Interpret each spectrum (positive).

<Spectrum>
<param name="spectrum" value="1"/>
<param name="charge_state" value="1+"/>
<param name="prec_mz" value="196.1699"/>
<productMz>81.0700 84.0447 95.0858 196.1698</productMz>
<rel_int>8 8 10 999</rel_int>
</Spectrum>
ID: Fragment formulas: 95.0858 C7H11+, 84.0447 C4H6NO+, 81.0700 C6H9+. The ion is C12H22NO+. Confidence 1.00. Observed at 231 s. CE 30.

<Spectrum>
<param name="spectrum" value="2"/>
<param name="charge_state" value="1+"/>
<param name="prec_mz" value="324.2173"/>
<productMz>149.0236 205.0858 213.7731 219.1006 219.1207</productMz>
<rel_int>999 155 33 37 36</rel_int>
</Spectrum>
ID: The ion is C18H30NO4+. Likely class: Benzene and substituted derivatives. Confidence 0.92. Observed at 231 s. CE 30.

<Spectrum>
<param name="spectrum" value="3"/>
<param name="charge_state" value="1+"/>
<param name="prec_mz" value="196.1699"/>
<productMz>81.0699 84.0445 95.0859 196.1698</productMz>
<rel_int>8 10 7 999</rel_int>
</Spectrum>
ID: The ion is C12H22NO+. Confidence 1.00. Observed at 226 s. CE 30.

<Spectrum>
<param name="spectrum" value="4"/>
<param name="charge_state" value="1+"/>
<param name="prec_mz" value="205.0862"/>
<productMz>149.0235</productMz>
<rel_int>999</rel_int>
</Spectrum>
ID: The ion is C12H13O3+. May be an in-source fragment. Confidence 1.00. Observed at 231 s. CE 30.

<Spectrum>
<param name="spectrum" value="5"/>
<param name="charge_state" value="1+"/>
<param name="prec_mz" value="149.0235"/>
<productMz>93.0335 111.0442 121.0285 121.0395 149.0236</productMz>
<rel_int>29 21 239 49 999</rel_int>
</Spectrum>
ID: The ion is C8H5O3+. Confidence 1.00. Observed at 221 s. CE 30.

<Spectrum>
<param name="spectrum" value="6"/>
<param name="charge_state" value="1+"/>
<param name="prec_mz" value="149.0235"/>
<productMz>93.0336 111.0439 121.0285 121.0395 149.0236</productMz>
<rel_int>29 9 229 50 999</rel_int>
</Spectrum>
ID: The ion is C8H5O3+. Confidence 1.00. Observed at 229 s. CE 30.

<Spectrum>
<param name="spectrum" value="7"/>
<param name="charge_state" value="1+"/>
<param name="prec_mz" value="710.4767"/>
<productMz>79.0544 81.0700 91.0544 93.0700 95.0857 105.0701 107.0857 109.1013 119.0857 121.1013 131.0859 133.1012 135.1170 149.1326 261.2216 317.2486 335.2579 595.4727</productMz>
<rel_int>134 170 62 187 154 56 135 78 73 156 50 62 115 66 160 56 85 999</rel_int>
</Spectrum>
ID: The ion is C39H69NO8P+. Likely class: Glycerophospholipids. Confidence 0.92. Observed at 231 s. CE 30.

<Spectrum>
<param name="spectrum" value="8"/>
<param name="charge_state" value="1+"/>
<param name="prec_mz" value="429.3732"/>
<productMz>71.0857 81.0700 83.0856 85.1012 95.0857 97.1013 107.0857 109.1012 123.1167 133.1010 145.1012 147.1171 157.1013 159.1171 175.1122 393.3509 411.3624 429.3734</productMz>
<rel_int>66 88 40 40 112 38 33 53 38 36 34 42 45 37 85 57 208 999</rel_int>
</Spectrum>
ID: Fragments: 411.3624 C29H47O+, 175.1122 C12H15O+, 95.0857 C7H11+, 81.0700 C6H9+. Likely formula C29H48O2 ([M+H]+, ion C29H49O2+). Likely class: Steroids and steroid derivatives. Confidence 0.86. Observed at 225 s. CE 30.
Possible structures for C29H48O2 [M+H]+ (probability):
- CCC(CCC(C)C1CCC2C3C(=O)C=C4CC(O)CCC4(C)C3CCC12C)C(C)C, p=0.24
- 6alpha-hydroxystigmast-4-en-3-one, CCC(CCC(C)C1CCC2C3CC(O)C4=CC(=O)CCC4(C)C3CCC12C)C(C)C, p=0.10
- CCC(CCC(C)C1CCC2C3C(C=O)=C4CC(O)CCC4(C)C3CCC12C)C(C)C, p=0.05
- not listed, p=0.61

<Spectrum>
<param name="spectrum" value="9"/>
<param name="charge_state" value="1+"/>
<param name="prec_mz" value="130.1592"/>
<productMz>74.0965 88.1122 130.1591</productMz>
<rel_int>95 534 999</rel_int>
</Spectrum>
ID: The ion is C8H20N+. Likely class: Organonitrogen compounds. Confidence 1.00. Observed at 232 s. CE 30.

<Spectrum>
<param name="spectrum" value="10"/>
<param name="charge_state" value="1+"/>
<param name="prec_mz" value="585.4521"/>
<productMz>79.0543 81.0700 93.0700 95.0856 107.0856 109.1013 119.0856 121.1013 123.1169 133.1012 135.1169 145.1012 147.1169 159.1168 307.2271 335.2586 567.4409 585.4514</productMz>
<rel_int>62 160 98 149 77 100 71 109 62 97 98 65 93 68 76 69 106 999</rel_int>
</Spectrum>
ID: Fragment formulas: 567.4409 C37H59O4+, 109.1013 C8H13+, 95.0856 C7H11+, 81.0700 C6H9+. The ion is C37H61O5+. Confidence 0.96. Observed at 232 s. CE 30.

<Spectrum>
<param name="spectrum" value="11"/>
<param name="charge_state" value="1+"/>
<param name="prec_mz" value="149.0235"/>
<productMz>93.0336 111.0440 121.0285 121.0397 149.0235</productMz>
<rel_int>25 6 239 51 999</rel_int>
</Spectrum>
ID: Assigned ions: 121.0285 C7H5O2+, 93.0336 C6H5O+. The ion is C8H5O3+. Confidence 1.00. Observed at 231 s. CE 30.

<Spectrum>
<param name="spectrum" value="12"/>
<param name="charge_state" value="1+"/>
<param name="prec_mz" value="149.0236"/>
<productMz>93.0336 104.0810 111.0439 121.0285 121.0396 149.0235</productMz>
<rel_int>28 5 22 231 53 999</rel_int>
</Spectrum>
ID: The ion is C8H5O3+. Confidence 1.00. Observed at 224 s. CE 30.

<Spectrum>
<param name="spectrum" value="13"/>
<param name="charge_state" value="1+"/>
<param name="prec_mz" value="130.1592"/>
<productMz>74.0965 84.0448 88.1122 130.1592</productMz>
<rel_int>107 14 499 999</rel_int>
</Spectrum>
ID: The ion is C8H20N+. Likely class: Organonitrogen compounds. Confidence 1.00. Observed at 224 s. CE 30.

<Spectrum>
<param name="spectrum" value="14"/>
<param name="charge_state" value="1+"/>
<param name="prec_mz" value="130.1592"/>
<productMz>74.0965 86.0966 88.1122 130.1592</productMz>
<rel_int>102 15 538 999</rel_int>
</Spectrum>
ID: Peaks explained: 88.1122 C5H14N+, 74.0965 C4H12N+. The ion is C8H20N+. Likely class: Organonitrogen compounds. Confidence 1.00. Observed at 227 s. CE 30.

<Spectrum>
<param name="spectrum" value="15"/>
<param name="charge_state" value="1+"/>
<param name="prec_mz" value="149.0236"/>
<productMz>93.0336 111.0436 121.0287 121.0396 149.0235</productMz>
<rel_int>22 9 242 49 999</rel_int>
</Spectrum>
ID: Peaks explained: 121.0287 C7H5O2+, 93.0336 C6H5O+. The ion is C8H5O3+. Confidence 1.00. Observed at 227 s. CE 30.

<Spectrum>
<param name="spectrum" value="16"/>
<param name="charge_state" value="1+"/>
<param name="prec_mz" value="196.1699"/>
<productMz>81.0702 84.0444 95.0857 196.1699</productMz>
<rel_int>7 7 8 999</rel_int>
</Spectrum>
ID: The ion is C12H22NO+. Confidence 1.00. Observed at 229 s. CE 30.

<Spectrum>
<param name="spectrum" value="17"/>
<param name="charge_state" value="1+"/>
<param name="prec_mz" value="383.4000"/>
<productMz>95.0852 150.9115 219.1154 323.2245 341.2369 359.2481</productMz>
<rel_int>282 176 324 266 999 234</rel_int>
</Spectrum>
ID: Unknown. Observed at 221 s. CE 30.

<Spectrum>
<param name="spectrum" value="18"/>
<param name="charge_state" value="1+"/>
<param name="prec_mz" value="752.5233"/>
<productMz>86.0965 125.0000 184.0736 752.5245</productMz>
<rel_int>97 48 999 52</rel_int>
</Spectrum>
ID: Main product ions: 184.0736 C5H15NO4P+, 125.0000 C2H6O4P+, 86.0965 C5H12N+. Lipid PC 34:5 (C42H74NO8P, [M+H]+); chains and positions are not fixed. Confidence 0.99. Observed at 228 s. CE 30.

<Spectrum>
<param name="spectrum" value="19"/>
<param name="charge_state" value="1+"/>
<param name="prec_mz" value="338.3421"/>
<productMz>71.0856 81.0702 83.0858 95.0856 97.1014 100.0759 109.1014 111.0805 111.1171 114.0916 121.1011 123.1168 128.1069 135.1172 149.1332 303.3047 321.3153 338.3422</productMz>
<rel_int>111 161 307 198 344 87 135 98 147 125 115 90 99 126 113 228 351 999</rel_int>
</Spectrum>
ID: The ion is C22H44NO+. Likely class: Fatty Acyls. May be an in-source fragment. Confidence 1.00. Observed at 222 s. CE 30.

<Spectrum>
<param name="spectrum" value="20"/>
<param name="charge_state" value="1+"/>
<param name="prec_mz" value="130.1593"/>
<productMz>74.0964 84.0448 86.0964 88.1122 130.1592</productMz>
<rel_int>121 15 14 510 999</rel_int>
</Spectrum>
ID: The ion is C8H20N+. Likely class: Organonitrogen compounds. Confidence 1.00. Observed at 222 s. CE 30.

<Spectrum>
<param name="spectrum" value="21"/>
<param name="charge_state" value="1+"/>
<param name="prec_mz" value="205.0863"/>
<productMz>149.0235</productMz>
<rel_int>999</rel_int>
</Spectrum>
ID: The ion is C12H13O3+. May be an in-source fragment. Confidence 0.98. Observed at 222 s. CE 30.

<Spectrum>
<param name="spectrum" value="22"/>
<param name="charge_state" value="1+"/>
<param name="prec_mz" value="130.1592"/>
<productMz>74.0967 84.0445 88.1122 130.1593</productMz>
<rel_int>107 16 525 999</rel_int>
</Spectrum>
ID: The ion is C8H20N+. Likely class: Organonitrogen compounds. Confidence 1.00. Observed at 229 s. CE 30.

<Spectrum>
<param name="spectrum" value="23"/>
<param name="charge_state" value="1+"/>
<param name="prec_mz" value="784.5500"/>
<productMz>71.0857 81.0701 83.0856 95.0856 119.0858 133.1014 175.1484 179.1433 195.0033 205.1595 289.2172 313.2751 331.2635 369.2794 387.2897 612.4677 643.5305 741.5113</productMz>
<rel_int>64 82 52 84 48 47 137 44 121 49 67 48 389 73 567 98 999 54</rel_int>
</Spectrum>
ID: The ion is C43H79NO9P+. Likely class: Glycerophospholipids. Confidence 0.98. Observed at 222 s. CE 30.

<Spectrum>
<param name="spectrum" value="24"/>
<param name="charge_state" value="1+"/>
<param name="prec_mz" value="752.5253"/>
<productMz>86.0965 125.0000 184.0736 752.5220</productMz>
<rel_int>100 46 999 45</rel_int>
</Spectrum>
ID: Lipid PC 34:5 (C42H74NO8P, [M+H]+); chains and positions are not fixed. Confidence 0.99. Observed at 233 s. CE 30.

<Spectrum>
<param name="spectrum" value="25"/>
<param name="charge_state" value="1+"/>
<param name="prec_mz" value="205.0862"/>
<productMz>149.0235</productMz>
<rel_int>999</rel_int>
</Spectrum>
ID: The ion is C12H13O3+. May be an in-source fragment. Confidence 0.99. Observed at 228 s. CE 30.

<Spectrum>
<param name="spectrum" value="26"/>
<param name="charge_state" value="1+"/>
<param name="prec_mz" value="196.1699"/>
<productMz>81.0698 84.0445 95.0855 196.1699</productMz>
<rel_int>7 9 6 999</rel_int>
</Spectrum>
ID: The ion is C12H22NO+. Confidence 1.00. Observed at 224 s. CE 30.

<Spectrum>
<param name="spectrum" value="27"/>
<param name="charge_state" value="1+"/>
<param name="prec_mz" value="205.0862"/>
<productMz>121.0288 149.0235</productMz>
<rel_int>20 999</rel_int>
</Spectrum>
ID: The ion is C12H13O3+. May be an in-source fragment. Confidence 1.00. Observed at 225 s. CE 30.

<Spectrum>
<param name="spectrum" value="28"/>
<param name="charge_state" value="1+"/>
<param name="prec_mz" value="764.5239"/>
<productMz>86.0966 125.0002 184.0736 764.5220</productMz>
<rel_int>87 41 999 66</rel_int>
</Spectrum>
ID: Main product ions: 184.0736 C5H15NO4P+, 125.0002 C2H6O4P+, 86.0966 C5H12N+. The ion is C43H75NO8P+. Likely class: Glycerophospholipids. Confidence 0.99. Observed at 225 s. CE 30.

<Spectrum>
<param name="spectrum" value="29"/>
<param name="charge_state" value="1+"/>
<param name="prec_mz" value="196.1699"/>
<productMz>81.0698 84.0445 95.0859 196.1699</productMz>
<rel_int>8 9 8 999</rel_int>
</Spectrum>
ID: Assigned ions: 95.0859 C7H11+, 84.0445 C4H6NO+, 81.0698 C6H9+. The ion is C12H22NO+. Confidence 1.00. Observed at 221 s. CE 30.

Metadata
Source: Arabidopsis thaliana
Mass spectrometer: Thermo Q Exactive HF hybrid Orbitrap
Sample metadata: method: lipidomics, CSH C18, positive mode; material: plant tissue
Project: Arabidopsis Nit1 knockout metabolomics
